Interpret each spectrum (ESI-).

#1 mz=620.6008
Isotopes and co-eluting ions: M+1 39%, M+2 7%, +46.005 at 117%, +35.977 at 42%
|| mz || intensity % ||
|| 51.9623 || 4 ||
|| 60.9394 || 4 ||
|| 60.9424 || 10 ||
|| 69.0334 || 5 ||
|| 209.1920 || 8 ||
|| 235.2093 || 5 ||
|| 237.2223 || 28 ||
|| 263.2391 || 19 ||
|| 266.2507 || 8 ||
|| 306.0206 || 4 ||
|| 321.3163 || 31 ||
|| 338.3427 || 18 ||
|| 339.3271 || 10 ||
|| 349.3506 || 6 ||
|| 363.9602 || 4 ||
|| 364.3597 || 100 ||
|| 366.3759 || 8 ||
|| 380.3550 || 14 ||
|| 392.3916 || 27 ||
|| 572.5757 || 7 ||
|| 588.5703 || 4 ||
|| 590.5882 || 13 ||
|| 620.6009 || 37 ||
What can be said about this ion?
C40H79NO3, [M-H]-: Cer 40:1;O2 or an isomer (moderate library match). Class: ceramide. RT 765 s.
Fragment ions: 620.6009 precursor; 590.5882 C39H76NO2- (CH2O lost); 392.3916 C26H50NO-; 380.3550 C24H46NO2-; 364.3597 C24H46NO-; 349.3506 C24H45O-; 339.3271 C22H43O2-; 338.3427 C22H44NO-; 321.3163 C22H41O-; 263.2391 C18H31O-; 237.2223 C16H29O-; 209.1920 C14H25O-

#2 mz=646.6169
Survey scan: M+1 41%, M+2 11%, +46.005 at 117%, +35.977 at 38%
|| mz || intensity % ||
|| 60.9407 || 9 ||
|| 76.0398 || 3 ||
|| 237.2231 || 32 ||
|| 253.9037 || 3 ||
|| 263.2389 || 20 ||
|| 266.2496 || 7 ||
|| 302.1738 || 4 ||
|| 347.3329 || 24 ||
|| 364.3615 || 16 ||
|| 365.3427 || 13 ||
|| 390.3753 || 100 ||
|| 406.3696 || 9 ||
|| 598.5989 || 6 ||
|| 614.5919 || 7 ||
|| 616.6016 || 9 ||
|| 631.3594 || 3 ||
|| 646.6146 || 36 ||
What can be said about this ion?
Ion formula C42H80NO3-; adduct and structure open. Class: Sphingolipids. RT 761 s.
Fragment ions: 646.6146 precursor; 614.5919 C41H76NO2- (CH4O lost); 598.5989 C41H76NO- (CH4O2 lost); 406.3696 C26H48NO2-; 390.3753 C26H48NO-; 365.3427 C24H45O2-; 364.3615 C24H46NO-; 347.3329 C24H43O-; 266.2496 C17H32NO-; 263.2389 C18H31O-; 237.2231 C16H29O-

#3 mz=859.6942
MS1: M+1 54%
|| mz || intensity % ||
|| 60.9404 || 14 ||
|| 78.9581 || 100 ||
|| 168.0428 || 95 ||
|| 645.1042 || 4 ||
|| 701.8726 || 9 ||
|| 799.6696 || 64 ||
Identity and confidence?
Level 3: SM 42:1;O2 | C47H95N2O6P | [M+HCOO]-. RT 765 s.
Fragment ions: 799.6696 C46H92N2O6P- (C2H4O2 lost); 168.0428 C8H8O4-•

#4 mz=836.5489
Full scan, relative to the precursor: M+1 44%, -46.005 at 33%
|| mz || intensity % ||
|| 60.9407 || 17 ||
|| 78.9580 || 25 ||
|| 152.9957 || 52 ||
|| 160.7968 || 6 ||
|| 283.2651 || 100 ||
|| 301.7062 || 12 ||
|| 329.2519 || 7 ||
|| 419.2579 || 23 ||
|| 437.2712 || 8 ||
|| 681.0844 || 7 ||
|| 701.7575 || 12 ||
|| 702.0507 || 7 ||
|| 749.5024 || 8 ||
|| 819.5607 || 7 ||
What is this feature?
Ion formula C46H79NO10P-; adduct and structure open. Class: Glycerophospholipids. RT 778 s.
Fragment ions: 419.2579 C21H40O6P-; 283.2651 C18H35O2-; 152.9957 C3H6O5P-

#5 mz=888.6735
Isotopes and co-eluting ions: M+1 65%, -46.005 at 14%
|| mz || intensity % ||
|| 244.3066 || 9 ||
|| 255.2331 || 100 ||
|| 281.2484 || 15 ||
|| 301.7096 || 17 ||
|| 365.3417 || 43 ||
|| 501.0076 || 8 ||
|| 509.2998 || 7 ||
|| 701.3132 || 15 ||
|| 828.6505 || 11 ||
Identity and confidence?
phosphatidylcholine; PC 16:0_24:1; C48H94NO8P; [M+HCOO]-. RT 751 s.
Fragment ions: 828.6505 C47H91NO8P- (C2H4O2 lost); 281.2484 C18H33O2-; 255.2331 C16H31O2-

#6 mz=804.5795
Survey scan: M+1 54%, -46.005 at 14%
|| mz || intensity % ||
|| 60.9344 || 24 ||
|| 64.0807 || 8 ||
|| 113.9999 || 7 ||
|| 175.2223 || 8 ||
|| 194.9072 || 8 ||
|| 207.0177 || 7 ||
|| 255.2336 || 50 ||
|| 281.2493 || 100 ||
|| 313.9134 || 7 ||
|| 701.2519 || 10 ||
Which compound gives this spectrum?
Ion formula C43H83NO10P-; adduct and structure open. Class: Glycerophospholipids. RT 1096 s.
Fragment ions: 281.2493 C18H33O2-; 255.2336 C16H31O2-

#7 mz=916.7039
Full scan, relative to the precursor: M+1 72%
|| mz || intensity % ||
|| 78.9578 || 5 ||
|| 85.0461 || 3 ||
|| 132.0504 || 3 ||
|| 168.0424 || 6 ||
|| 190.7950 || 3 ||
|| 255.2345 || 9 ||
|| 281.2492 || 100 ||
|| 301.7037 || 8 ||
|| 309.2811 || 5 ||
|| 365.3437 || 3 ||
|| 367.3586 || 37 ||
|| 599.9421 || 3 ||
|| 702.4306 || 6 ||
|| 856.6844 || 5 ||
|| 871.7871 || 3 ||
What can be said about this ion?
Fragments are those of a phosphatidylcholine. Mass fits PC 18:1_24:0, C50H98NO8P, as [M+HCOO]-. RT 785 s.
Fragment ions: 856.6844 C49H95NO8P- (C2H4O2 lost); 367.3586 C24H47O2-; 309.2811 C20H37O2-; 281.2492 C18H33O2-; 255.2345 C16H31O2-

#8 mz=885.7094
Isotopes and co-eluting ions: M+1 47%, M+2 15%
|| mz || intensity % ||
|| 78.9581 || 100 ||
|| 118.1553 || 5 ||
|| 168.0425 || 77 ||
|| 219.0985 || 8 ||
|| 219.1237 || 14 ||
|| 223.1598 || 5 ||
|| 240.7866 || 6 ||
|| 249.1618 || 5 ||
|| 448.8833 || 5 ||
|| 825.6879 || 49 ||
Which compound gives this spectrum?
sphingomyelin; SM 44:2;O2; C49H97N2O6P; [M+HCOO]-. Only the total of carbons and double bonds is known. RT 758 s.
Fragment ions: 825.6879 C48H94N2O6P- (C2H4O2 lost); 249.1618 C14H21N2O2-; 219.1237 C10H19O5-; 219.0985 C8H15N2O5-

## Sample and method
Species: Danio rerio
MS platform: Thermo Q Exactive HF-X Orbitrap
Method: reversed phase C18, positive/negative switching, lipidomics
Material: muscle
Time: 4 weeks
Genotype: tango2 mutant
Sample: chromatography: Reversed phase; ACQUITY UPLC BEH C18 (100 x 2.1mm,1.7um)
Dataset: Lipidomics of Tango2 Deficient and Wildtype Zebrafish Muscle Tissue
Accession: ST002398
